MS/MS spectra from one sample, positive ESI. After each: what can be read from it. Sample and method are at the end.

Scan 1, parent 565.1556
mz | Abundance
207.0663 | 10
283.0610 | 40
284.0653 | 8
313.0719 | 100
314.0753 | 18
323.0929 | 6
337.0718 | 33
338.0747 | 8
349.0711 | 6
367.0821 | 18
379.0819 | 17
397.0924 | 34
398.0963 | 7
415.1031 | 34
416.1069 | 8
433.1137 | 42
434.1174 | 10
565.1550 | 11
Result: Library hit: Isovitexin 2''-O-arabinoside; C26H28O14; [M+H]+; O=c1cc(-c2ccc(O)cc2)oc2cc(O)c(C3OC(CO)C(O)C(O)C3OC3OCC(O)C(O)C3O)c(O)c12. Could also be O=c1c(-c2ccc(O)cc2)coc2c(C3OC(CO)C(O)C(OC4OCC(O)C(O)C4O)C3O)c(O)cc(O)c12. Class: Flavonoids. Observed at 3.8 min.
Peaks: 283.0610 C16H11O5+ | 313.0719 C17H13O6+ | 323.0929 C19H15O5+ | 337.0718 C19H13O6+ | 367.0821 C20H15O7+ (C6H14O7 lost) | 397.0924 C21H17O8+ (C5H12O6 lost) | 415.1031 C21H19O9+ (C5H10O5 lost) | 433.1137 C21H21O10+ (C5H8O4 lost) | 565.1550 C26H29O14+ precursor

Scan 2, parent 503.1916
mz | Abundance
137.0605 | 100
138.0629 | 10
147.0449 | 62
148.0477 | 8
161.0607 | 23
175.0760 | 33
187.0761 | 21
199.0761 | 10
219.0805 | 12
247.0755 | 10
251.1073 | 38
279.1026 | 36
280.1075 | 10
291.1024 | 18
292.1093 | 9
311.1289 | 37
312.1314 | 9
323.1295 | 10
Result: Composition C26H31O10+; not identified further. Observed at 3.8 min.
Peaks: 137.0605 C8H9O2+ | 147.0449 C9H7O2+ | 161.0607 C10H9O2+ | 175.0760 C11H11O2+ | 187.0761 C12H11O2+ | 199.0761 C13H11O2+ | 219.0805 C16H11O+ | 247.0755 C17H11O2+ | 251.1073 C17H15O2+ | 279.1026 C18H15O3+ | 291.1024 C19H15O3+ | 311.1289 C19H19O4+ (C7H12O6 lost) | 323.1295 C20H19O4+ (C6H12O6 lost)

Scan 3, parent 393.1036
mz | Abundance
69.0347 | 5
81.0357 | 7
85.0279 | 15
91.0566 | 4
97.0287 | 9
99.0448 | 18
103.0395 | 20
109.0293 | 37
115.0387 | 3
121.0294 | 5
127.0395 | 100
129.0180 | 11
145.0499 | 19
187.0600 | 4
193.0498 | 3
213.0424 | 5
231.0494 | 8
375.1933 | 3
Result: Composition C15H21O12+; not identified further. Observed at 3.8 min.
Peaks: 69.0347 C4H5O+ | 85.0279 C4H5O2+ | 97.0287 C5H5O2+ | 99.0448 C5H7O2+ | 103.0395 C4H7O3+ | 109.0293 C6H5O2+ | 121.0294 C7H5O2+ | 127.0395 C6H7O3+ | 129.0180 C5H5O4+ | 145.0499 C6H9O4+ | 231.0494 C9H11O7+ (C6H10O5 lost)

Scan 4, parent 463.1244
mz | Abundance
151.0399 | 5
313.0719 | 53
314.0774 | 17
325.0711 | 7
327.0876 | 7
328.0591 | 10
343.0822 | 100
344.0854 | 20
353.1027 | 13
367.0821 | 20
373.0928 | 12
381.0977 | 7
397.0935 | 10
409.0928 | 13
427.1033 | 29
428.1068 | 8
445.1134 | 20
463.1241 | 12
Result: Composition C22H23O11+; not identified further. Class: Flavonoids. Observed at 3.9 min.
Peaks: 151.0399 C8H7O3+ | 313.0719 C17H13O6+ (C5H10O5 lost) | 325.0711 C18H13O6+ (C4H10O5 lost) | 327.0876 C18H15O6+ (C4H8O5 lost) | 343.0822 C18H15O7+ (C4H8O4 lost) | 353.1027 C20H17O6+ (C2H6O5 lost) | 367.0821 C20H15O7+ (C2H8O4 lost) | 373.0928 C19H17O8+ (C3H6O3 lost) | 381.0977 C21H17O7+ (CH6O4 lost) | 397.0935 C21H17O8+ (CH6O3 lost) | 409.0928 C22H17O8+ (3 H2O lost) | 427.1033 C22H19O9+ (2 H2O lost) | 445.1134 C22H21O10+ (H2O lost) | 463.1241 C22H23O11+ precursor

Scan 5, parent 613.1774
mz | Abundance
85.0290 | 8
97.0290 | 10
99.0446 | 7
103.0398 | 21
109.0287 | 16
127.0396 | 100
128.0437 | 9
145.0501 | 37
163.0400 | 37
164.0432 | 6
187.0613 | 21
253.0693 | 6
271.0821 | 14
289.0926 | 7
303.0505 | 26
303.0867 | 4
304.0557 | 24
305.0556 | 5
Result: Composition C27H33O16+; not identified further. Observed at 4.0 min.
Peaks: 85.0290 C4H5O2+ | 97.0290 C5H5O2+ | 99.0446 C5H7O2+ | 103.0398 C4H7O3+ | 109.0287 C6H5O2+ | 127.0396 C6H7O3+ | 145.0501 C6H9O4+ | 163.0400 C9H7O3+ | 187.0613 C8H11O5+ | 271.0821 C12H15O7+ | 289.0926 C12H17O8+ | 303.0505 C15H11O7+ | 303.0867 C16H15O6+

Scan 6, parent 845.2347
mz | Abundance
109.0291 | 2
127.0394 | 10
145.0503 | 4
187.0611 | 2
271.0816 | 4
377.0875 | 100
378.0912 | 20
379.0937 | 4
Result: Composition C36H45O23+; not identified further. Observed at 4.1 min.
Peaks: 127.0394 C6H7O3+ | 145.0503 C6H9O4+ | 377.0875 C18H17O9+

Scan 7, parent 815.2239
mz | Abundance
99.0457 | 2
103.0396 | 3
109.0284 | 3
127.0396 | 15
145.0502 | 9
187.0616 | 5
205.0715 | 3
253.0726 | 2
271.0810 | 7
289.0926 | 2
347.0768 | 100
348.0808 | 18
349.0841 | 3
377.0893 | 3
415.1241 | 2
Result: Composition C35H43O22+; not identified further. Observed at 4.1 min.
Peaks: 127.0396 C6H7O3+ | 145.0502 C6H9O4+ | 187.0616 C8H11O5+ | 271.0810 C12H15O7+ | 347.0768 C17H15O8+

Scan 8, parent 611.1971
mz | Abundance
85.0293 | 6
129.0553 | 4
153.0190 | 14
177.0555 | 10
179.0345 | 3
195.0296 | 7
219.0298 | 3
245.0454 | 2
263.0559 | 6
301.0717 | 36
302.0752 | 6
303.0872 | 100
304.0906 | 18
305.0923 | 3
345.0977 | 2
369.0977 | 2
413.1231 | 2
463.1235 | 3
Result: Hesperidin, C28H34O15, [M+H]+, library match (level 2). SMILES OC1C(O)C(C)OC(OCC2OC(Oc3cc(O)c4c(c3)OC(c3ccc(OC)c(O)c3)CC4=O)C(O)C(O)C2O)C1O Ambiguous: Neohesperidin (COc1ccc(C2CC(=O)c3c(O)cc(OC4OC(CO)C(O)C(O)C4OC4OC(C)C(O)C(O)C4O)cc3O2)cc1O) fits too. Compound class: Flavonoids. Observed at 4.1 min.
Peaks: 85.0293 C4H5O2+ | 129.0553 C6H9O3+ | 153.0190 C7H5O4+ | 177.0555 C10H9O3+ | 179.0345 C9H7O4+ | 195.0296 C9H7O5+ | 219.0298 C11H7O5+ | 245.0454 C13H9O5+ | 263.0559 C13H11O6+ | 301.0717 C16H13O6+ | 303.0872 C16H15O6+ | 345.0977 C18H17O7+ | 369.0977 C20H17O7+ | 413.1231 C22H21O8+ (C6H14O7 lost)

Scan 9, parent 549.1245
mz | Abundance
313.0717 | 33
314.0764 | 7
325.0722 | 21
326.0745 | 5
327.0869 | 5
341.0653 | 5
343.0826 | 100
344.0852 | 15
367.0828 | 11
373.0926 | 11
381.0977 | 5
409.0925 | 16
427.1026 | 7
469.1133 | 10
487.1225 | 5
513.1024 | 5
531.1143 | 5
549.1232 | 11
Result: Ion C25H25O14+, likely [M+H]+ of C25H24O14; structure open. Observed at 4.1 min.
Peaks: 313.0717 C17H13O6+ | 325.0722 C18H13O6+ | 327.0869 C18H15O6+ | 341.0653 C18H13O7+ | 343.0826 C18H15O7+ | 367.0828 C20H15O7+ (C5H10O7 lost) | 373.0926 C19H17O8+ (C6H8O6 lost) | 381.0977 C21H17O7+ (C4H8O7 lost) | 409.0925 C22H17O8+ (C3H8O6 lost) | 427.1026 C22H19O9+ (C3H6O5 lost) | 469.1133 C24H21O10+ (CH4O4 lost) | 487.1225 C24H23O11+ (CH2O3 lost) | 513.1024 C25H21O12+ (2 H2O lost) | 531.1143 C25H23O13+ (H2O lost) | 549.1232 C25H25O14+ precursor

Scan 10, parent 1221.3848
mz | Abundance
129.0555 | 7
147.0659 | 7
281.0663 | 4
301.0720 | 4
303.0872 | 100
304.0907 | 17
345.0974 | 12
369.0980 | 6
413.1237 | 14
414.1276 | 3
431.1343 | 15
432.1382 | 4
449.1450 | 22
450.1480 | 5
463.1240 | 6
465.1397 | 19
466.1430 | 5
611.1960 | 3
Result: Composition C56H69O30+; not identified further. Class: Flavonoids. Observed at 4.1 min.
Structure candidates for C28H34O15 [2M+H]+, most likely first: Hesperidin, COc1ccc(C2CC(=O)c3c(O)cc(OC4OC(COC5OC(C)C(O)C(O)C5O)C(O)C(O)C4O)cc3O2)cc1O: 0.24 | Neohesperidin, COc1ccc(C2CC(=O)c3c(O)cc(OC4OC(CO)C(O)C(O)C4OC4OC(C)C(O)C(O)C4O)cc3O2)cc1O: 0.15 | none of these: 0.61
Peaks: 129.0555 C6H9O3+ | 147.0659 C6H11O4+ | 281.0663 C13H13O7+ | 301.0720 C16H13O6+ | 303.0872 C16H15O6+ | 345.0974 C18H17O7+ | 369.0980 C20H17O7+ | 413.1237 C22H21O8+ | 431.1343 C22H23O9+ | 449.1450 C22H25O10+ | 463.1240 C22H23O11+ | 465.1397 C22H25O11+

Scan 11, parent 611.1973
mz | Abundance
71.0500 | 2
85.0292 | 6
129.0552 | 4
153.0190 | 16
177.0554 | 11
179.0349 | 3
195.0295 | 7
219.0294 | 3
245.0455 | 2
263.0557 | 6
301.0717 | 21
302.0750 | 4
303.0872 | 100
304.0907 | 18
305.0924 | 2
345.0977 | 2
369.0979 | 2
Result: Hesperidin, C28H34O15, [M+H]+, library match (level 2). SMILES COc1ccc(C2CC(=O)c3c(O)cc(OC4OC(COC5OC(C)C(O)C(O)C5O)C(O)C(O)C4O)cc3O2)cc1O Ambiguous: Neohesperidin (COc1ccc(C2CC(=O)c3c(O)cc(OC4OC(CO)C(O)C(O)C4OC4OC(C)C(O)C(O)C4O)cc3O2)cc1O) fits too. (Phenylpropanoids and polyketides / Flavonoids). Observed at 4.1 min.
Peaks: 71.0500 C4H7O+ | 85.0292 C4H5O2+ | 129.0552 C6H9O3+ | 153.0190 C7H5O4+ | 177.0554 C10H9O3+ | 179.0349 C9H7O4+ | 195.0295 C9H7O5+ | 219.0294 C11H7O5+ | 245.0455 C13H9O5+ | 263.0557 C13H11O6+ | 301.0717 C16H13O6+ | 303.0872 C16H15O6+ | 345.0977 C18H17O7+ | 369.0979 C20H17O7+

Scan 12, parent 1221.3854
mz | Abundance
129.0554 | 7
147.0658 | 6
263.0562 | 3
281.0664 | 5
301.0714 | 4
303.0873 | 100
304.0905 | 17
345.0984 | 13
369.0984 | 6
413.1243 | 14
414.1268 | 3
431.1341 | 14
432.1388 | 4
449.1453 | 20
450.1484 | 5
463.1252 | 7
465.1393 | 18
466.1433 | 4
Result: Composition C56H69O30+; not identified further. Class: Flavonoids. Observed at 4.1 min.
Structure candidates for C28H34O15 [2M+H]+, most likely first: Hesperidin, COc1ccc(C2CC(=O)c3c(O)cc(OC4OC(COC5OC(C)C(O)C(O)C5O)C(O)C(O)C4O)cc3O2)cc1O: 0.30 | Neohesperidin, COc1ccc(C2CC(=O)c3c(O)cc(OC4OC(CO)C(O)C(O)C4OC4OC(C)C(O)C(O)C4O)cc3O2)cc1O: 0.15 | Clematin, COc1cc(C2CC(=O)c3c(O)cc(OC4OC(COC5OC(C)C(O)C(O)C5O)C(O)C(O)C4O)cc3O2)ccc1O: 0.04 | none of these: 0.51
Peaks: 129.0554 C6H9O3+ | 147.0658 C6H11O4+ | 281.0664 C13H13O7+ | 301.0714 C16H13O6+ | 303.0873 C16H15O6+ | 345.0984 C18H17O7+ | 369.0984 C20H17O7+ | 413.1243 C22H21O8+ | 431.1341 C22H23O9+ | 449.1453 C22H25O10+ | 463.1252 C22H23O11+ | 465.1393 C22H25O11+

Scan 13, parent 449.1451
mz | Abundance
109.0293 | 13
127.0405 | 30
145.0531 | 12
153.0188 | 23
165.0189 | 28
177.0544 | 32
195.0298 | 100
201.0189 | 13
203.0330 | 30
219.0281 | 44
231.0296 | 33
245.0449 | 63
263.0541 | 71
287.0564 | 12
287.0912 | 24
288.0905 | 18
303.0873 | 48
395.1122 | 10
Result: Composition C22H25O10+; not identified further. Class: Flavonoids. Possibly formed in the source. Observed at 4.1 min.
Peaks: 109.0293 C6H5O2+ | 127.0405 C6H7O3+ | 153.0188 C7H5O4+ | 165.0189 C8H5O4+ | 177.0544 C10H9O3+ | 195.0298 C9H7O5+ | 219.0281 C11H7O5+ | 231.0296 C12H7O5+ | 245.0449 C13H9O5+ | 263.0541 C13H11O6+ (C9H14O4 lost) | 287.0564 C15H11O6+ (C7H14O4 lost) | 287.0912 C16H15O5+ (C6H10O5 lost) | 303.0873 C16H15O6+ (C6H10O4 lost) | 395.1122 C22H19O7+ (3 H2O lost)

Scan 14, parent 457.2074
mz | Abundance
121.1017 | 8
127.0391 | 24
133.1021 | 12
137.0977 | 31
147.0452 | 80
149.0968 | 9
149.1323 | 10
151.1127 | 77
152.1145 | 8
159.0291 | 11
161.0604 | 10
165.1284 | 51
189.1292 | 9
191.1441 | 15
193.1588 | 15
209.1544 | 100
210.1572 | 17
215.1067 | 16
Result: Composition C22H33O10+; not identified further. Observed at 4.3 min.
Peaks: 121.1017 C9H13+ | 127.0391 C6H7O3+ | 133.1021 C10H13+ | 137.0977 C9H13O+ | 147.0452 C9H7O2+ | 149.0968 C10H13O+ | 149.1323 C11H17+ | 151.1127 C10H15O+ | 159.0291 C6H7O5+ | 161.0604 C10H9O2+ | 165.1284 C11H17O+ | 189.1292 C13H17O+ | 191.1441 C13H19O+ | 193.1588 C13H21O+ | 209.1544 C13H21O2+ | 215.1067 C14H15O2+

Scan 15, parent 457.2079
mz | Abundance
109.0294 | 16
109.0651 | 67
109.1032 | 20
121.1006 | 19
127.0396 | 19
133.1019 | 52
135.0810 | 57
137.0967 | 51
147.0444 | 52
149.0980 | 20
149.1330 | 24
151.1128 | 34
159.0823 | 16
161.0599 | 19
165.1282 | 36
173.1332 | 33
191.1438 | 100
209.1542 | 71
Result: Composition C22H33O10+; not identified further. Observed at 4.3 min.
Peaks: 109.0294 C6H5O2+ | 109.0651 C7H9O+ | 121.1006 C9H13+ | 127.0396 C6H7O3+ | 133.1019 C10H13+ | 135.0810 C9H11O+ | 137.0967 C9H13O+ | 147.0444 C9H7O2+ | 149.0980 C10H13O+ | 149.1330 C11H17+ | 151.1128 C10H15O+ | 159.0823 C11H11O+ | 161.0599 C10H9O2+ | 165.1282 C11H17O+ | 173.1332 C13H17+ | 191.1438 C13H19O+ | 209.1542 C13H21O2+

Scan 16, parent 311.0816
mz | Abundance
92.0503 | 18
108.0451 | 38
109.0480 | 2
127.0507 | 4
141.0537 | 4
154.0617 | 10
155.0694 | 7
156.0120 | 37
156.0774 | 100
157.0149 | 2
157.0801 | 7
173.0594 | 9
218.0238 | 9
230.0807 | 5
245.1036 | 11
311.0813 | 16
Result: Composition C12H15N4O4S+; not identified further. Class: Benzene and substituted derivatives. Observed at 4.4 min.
Peaks: 92.0503 C6H6N+ | 108.0451 C6H6NO+ | 127.0507 C5H7N2O2+ (C7H8N2O2S lost) | 154.0617 C6H8N3O2+ (C6H7NO2S lost) | 156.0120 C6H6NO2S+ (C6H9N3O2 lost) | 156.0774 C6H10N3O2+ (C6H5NO2S lost) | 218.0238 C6H8N3O4S+ (C6H7N lost) | 245.1036 C12H13N4O2+ (H2O2S lost) | 311.0813 C12H15N4O4S+ precursor

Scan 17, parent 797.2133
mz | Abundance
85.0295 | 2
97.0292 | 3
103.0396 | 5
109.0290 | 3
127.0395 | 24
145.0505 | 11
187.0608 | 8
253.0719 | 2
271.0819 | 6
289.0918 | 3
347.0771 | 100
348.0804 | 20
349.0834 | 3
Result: Composition C35H41O21+; not identified further. Observed at 4.4 min.
Peaks: 103.0396 C4H7O3+ | 127.0395 C6H7O3+ | 145.0505 C6H9O4+ | 187.0608 C8H11O5+ | 271.0819 C12H15O7+ | 347.0771 C17H15O8+

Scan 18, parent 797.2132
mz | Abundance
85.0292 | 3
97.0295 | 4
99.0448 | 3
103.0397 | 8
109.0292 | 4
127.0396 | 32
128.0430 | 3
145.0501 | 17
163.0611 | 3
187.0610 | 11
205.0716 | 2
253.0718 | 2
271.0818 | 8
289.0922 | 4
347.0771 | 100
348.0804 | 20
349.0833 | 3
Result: Composition C35H41O21+; not identified further. Observed at 4.4 min.
Peaks: 103.0397 C4H7O3+ | 109.0292 C6H5O2+ | 127.0396 C6H7O3+ | 145.0501 C6H9O4+ | 187.0610 C8H11O5+ | 271.0818 C12H15O7+ | 347.0771 C17H15O8+

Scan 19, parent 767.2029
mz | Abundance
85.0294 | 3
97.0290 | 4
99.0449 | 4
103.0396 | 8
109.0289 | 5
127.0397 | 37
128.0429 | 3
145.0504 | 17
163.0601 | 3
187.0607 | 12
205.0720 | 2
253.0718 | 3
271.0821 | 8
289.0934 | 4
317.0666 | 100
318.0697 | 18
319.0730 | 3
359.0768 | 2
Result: Composition C34H39O20+; not identified further. Observed at 4.4 min.
Peaks: 97.0290 C5H5O2+ | 103.0396 C4H7O3+ | 109.0289 C6H5O2+ | 127.0397 C6H7O3+ | 145.0504 C6H9O4+ | 187.0607 C8H11O5+ | 271.0821 C12H15O7+ | 317.0666 C16H13O7+

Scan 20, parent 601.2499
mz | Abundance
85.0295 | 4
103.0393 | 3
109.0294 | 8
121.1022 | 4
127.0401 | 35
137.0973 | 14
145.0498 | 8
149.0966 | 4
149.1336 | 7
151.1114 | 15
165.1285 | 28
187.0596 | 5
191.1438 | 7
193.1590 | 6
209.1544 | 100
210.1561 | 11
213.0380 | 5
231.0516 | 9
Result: Composition C28H41O14+; not identified further. Observed at 4.5 min.
Peaks: 109.0294 C6H5O2+ | 127.0401 C6H7O3+ | 137.0973 C9H13O+ | 145.0498 C6H9O4+ | 149.0966 C10H13O+ | 149.1336 C11H17+ | 151.1114 C10H15O+ | 165.1285 C11H17O+ | 187.0596 C8H11O5+ | 191.1438 C13H19O+ | 193.1590 C13H21O+ | 209.1544 C13H21O2+ | 231.0516 C9H11O7+

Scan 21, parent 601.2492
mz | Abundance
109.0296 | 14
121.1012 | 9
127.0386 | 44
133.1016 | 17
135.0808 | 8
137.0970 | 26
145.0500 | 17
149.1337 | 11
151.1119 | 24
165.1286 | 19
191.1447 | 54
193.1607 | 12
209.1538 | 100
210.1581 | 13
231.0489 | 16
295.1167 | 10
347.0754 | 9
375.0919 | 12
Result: Ion C28H41O14+, likely [M+H]+ of C28H40O14; structure open. Observed at 4.6 min.
Structure candidates for C28H40O14 [M+H]+, most likely first: CC1=CC(=O)CC(C)(C)C1C=CC(C)OC1OC(COC(=O)CC(=O)O)C(O)C(OC(=O)CC(C)(O)CC(=O)O)C1O (in silico): 0.11 | none of these: 0.89
Peaks: 109.0296 C6H5O2+ | 121.1012 C9H13+ | 127.0386 C6H7O3+ | 133.1016 C10H13+ | 135.0808 C9H11O+ | 137.0970 C9H13O+ | 145.0500 C6H9O4+ | 149.1337 C11H17+ | 151.1119 C10H15O+ | 165.1286 C11H17O+ | 191.1447 C13H19O+ | 193.1607 C13H21O+ | 209.1538 C13H21O2+ | 295.1167 C15H19O6+ | 375.0919 C15H19O11+

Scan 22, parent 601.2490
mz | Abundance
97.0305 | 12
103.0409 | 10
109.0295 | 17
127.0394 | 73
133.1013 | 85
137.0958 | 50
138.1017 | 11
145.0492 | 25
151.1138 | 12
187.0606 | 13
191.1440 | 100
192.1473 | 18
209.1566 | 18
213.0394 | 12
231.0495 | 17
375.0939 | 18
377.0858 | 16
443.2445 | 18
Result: Ion C28H41O14+, likely [M+H]+ of C28H40O14; structure open. Observed at 4.6 min.
Structure candidates for C28H40O14 [M+H]+, most likely first: CC1=CC(=O)CC(C)(C)C1C=CC(C)OC1OC(COC(=O)CC(=O)O)C(O)C(OC(=O)CC(C)(O)CC(=O)O)C1O (in silico): 0.19 | none of these: 0.81
Peaks: 109.0295 C6H5O2+ | 127.0394 C6H7O3+ | 133.1013 C10H13+ | 137.0958 C9H13O+ | 145.0492 C6H9O4+ | 187.0606 C8H11O5+ | 191.1440 C13H19O+ | 213.0394 C9H9O6+ | 231.0495 C9H11O7+ | 375.0939 C15H19O11+ | 443.2445 C26H35O6+ (C2H6O8 lost)

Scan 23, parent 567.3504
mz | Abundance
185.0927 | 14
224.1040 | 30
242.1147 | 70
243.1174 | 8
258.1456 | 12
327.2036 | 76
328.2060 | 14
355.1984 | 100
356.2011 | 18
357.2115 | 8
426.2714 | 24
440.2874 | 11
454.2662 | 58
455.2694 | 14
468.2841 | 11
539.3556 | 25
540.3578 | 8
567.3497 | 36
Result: Ion C27H47N6O7+, likely [M+H]+ of C27H46N6O7; structure open. Class: Carboxylic acids and derivatives. Observed at 4.7 min.
Structure candidates for C27H46N6O7 [M+H]+, most likely first: Cyclo(glycylleucylvalylleucylprolylseryl), CC(C)CC1N=C(O)C(C(C)C)N=C(O)C(CC(C)C)N=C(O)CN=C(O)C(CO)N=C(O)C2CCCN2C1=O: 0.09 | CCC(C)C1NC(=O)CNC(=O)C(CO)NC(=O)C2CCCN2C(=O)C(C(C)CC)NC(=O)C(C(C)C)NC1=O (in silico): 0.06 | none of these: 0.85
Peaks: 185.0927 C8H13N2O3+ | 224.1040 C10H14N3O3+ | 242.1147 C10H16N3O4+ | 258.1456 C11H20N3O4+ | 327.2036 C15H27N4O4+ | 355.1984 C16H27N4O5+ | 357.2115 C11H29N6O7+ | 426.2714 C20H36N5O5+ (C7H11NO2 lost) | 440.2874 C21H38N5O5+ (C6H9NO2 lost) | 454.2662 C21H36N5O6+ (C6H11NO lost) | 468.2841 C22H38N5O6+ (C5H9NO lost) | 539.3556 C26H47N6O6+ (CO lost) | 567.3497 C27H47N6O7+ precursor

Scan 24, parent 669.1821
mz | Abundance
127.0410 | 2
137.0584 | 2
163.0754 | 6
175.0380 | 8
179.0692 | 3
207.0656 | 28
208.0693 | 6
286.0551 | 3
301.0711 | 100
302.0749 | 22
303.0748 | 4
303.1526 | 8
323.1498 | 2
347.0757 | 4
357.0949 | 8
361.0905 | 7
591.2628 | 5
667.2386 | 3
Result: Ion C33H33O15+, likely [M+H]+ of C33H32O15; structure open. Class: Flavonoids. Observed at 4.7 min.
Structure candidates for C33H32O15 [M+H]+, most likely first: COc1cc(C=CC(=O)OCC2OC(Oc3cc4oc(-c5ccc(O)cc5)cc(=O)c4c(O)c3OC)C(O)C(O)C2O)cc(OC)c1O: 0.19 | COc1cc(-c2cc(=O)c3c(O)cc(OC4OC(COC(=O)C=Cc5cc(OC)c(O)c(OC)c5)C(O)C(O)C4O)cc3o2)ccc1O (in silico): 0.08 | none of these: 0.73
Peaks: 163.0754 C10H11O2+ | 207.0656 C11H11O4+ | 301.0711 C16H13O6+ | 347.0757 C17H15O8+ | 361.0905 C18H17O8+

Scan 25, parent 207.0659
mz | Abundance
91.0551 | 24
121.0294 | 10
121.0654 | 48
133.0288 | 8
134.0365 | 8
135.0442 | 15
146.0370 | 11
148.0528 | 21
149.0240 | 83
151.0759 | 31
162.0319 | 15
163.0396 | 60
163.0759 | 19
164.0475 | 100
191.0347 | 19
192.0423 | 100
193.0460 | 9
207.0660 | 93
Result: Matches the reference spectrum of Citropten. Formula C11H10O4, ion [M+H]+, structure COc1cc(OC)c2ccc(=O)oc2c1. A positional isomer or stereoisomer could give the same spectrum. Class: Coumarins and derivatives. Observed at 5.1 min.
Peaks: 121.0294 C7H5O2+ (C4H6O2 lost) | 121.0654 C8H9O+ (C3H2O3 lost) | 133.0288 C8H5O2+ (C3H6O2 lost) | 135.0442 C8H7O2+ (C3H4O2 lost) | 149.0240 C8H5O3+ (C3H6O lost) | 151.0759 C9H11O2+ (C2O2 lost) | 163.0396 C9H7O3+ (C2H4O lost) | 163.0759 C10H11O2+ (CO2 lost) | 191.0347 C10H7O4+ (CH4 lost) | 207.0660 C11H11O4+ precursor

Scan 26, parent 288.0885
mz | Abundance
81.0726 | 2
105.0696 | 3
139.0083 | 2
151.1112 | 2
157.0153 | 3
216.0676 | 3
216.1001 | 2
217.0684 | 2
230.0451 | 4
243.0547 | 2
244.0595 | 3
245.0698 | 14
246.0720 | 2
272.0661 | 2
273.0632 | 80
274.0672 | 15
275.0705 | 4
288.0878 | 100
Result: Ion C15H14NO5+, likely [M+H]+ of C15H13NO5; structure open. Observed at 5.2 min.
Peaks: 230.0451 C12H8NO4+ (C3H6O lost) | 288.0878 C15H14NO5+ precursor

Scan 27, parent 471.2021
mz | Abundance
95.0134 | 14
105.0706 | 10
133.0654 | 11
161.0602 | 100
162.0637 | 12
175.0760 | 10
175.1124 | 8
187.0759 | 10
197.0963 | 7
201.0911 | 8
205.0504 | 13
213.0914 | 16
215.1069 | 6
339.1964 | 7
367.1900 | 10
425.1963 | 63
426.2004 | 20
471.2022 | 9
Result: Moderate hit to Limonin, CC1(C)OC2CC(=O)OCC23C1CC(=O)C1(C)C3CCC2(C)C(c3ccoc3)OC(=O)C3OC321; C26H30O8 as [M+H]+. The formula is firmer than the structure. Compound class: Lipids and lipid-like molecules > Prenol lipids. Observed at 5.5 min.
Peaks: 95.0134 C5H3O2+ | 105.0706 C8H9+ | 133.0654 C9H9O+ | 161.0602 C10H9O2+ | 175.0760 C11H11O2+ | 187.0759 C12H11O2+ | 197.0963 C14H13O+ | 201.0911 C13H13O2+ | 205.0504 C11H9O4+ | 213.0914 C14H13O2+ | 215.1069 C14H15O2+ | 339.1964 C22H27O3+ (C4H4O5 lost) | 367.1900 C23H27O4+ (C3H4O4 lost) | 425.1963 C25H29O6+ (CH2O2 lost) | 471.2022 C26H31O8+ precursor

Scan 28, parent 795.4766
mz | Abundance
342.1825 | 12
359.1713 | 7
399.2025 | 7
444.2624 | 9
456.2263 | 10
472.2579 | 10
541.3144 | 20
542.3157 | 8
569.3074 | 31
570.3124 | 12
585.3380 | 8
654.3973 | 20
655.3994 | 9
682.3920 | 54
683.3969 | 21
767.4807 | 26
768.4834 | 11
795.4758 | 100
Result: Ion C41H63N8O8+, likely [M+H]+ of C41H62N8O8; structure open. Class: Carboxylic acids and derivatives. Observed at 6.0 min.
Structure candidates for C41H62N8O8 [M+H]+, most likely first: CC(C)CC1N=C(O)C(CC(C)C)N=C(O)C(CC(C)C)N=C(O)CN=C(O)CN=C(O)C(Cc2ccccc2)N=C(O)C2CCCN2C(=O)C2CCCN2C1=O: 0.20 | CCC(C)C1N=C(O)C(CC(C)C)N=C(O)C(CC(C)C)N=C(O)CN=C(O)CN=C(O)C(Cc2ccccc2)N=C(O)C2CCCN2C(=O)C2CCCN2C1=O (in silico): 0.05 | CCC(C)C1N=C(O)C(CC(C)C)N=C(O)CN=C(O)CN=C(O)C(Cc2ccccc2)N=C(O)C2CCCN2C(=O)C2CCCN2C(=O)C(CC(C)C)N=C1O (in silico): 0.05 | CCC(C)C1N=C(O)CN=C(O)CN=C(O)C(Cc2ccccc2)N=C(O)C2CCCN2C(=O)C2CCCN2C(=O)C(CC(C)C)N=C(O)C(CC(C)C)N=C1O (in silico): 0.03 | none of these: 0.67
Peaks: 342.1825 C19H24N3O3+ | 456.2263 C23H30N5O5+ | 682.3920 C35H52N7O7+ (C6H11NO lost) | 767.4807 C40H63N8O7+ (CO lost) | 795.4758 C41H63N8O8+ precursor

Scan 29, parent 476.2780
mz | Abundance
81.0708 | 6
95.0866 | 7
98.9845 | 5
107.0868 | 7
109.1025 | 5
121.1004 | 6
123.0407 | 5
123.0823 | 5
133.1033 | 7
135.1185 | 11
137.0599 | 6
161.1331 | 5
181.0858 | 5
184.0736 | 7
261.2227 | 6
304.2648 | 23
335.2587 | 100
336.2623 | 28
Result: Composition C23H43NO7P+; not identified further. Class: Glycerophospholipids. Observed at 6.5 min.
Peaks: 81.0708 C6H9+ | 95.0866 C7H11+ | 98.9845 H4O4P+ | 107.0868 C8H11+ | 109.1025 C8H13+ | 123.0823 C8H11O+ | 135.1185 C10H15+ | 137.0599 C8H9O2+ | 161.1331 C12H17+ | 181.0858 C10H13O3+ | 184.0736 C5H15NO4P+ | 261.2227 C18H29O+ | 304.2648 C20H34NO+ (C3H9O6P lost) | 335.2587 C21H35O3+ (C2H8NO4P lost)

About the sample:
Source given for the study: food metagenome
MS platform: maXis
Study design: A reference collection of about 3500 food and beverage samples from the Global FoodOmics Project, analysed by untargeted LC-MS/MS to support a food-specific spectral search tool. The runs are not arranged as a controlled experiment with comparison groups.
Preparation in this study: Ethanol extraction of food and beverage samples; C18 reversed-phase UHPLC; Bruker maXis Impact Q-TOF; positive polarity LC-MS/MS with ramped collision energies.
Extract: ethanol
Material: food and beverage
Method: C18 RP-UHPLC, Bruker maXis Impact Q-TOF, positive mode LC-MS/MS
Dataset: Global Foodomics dataset 3500
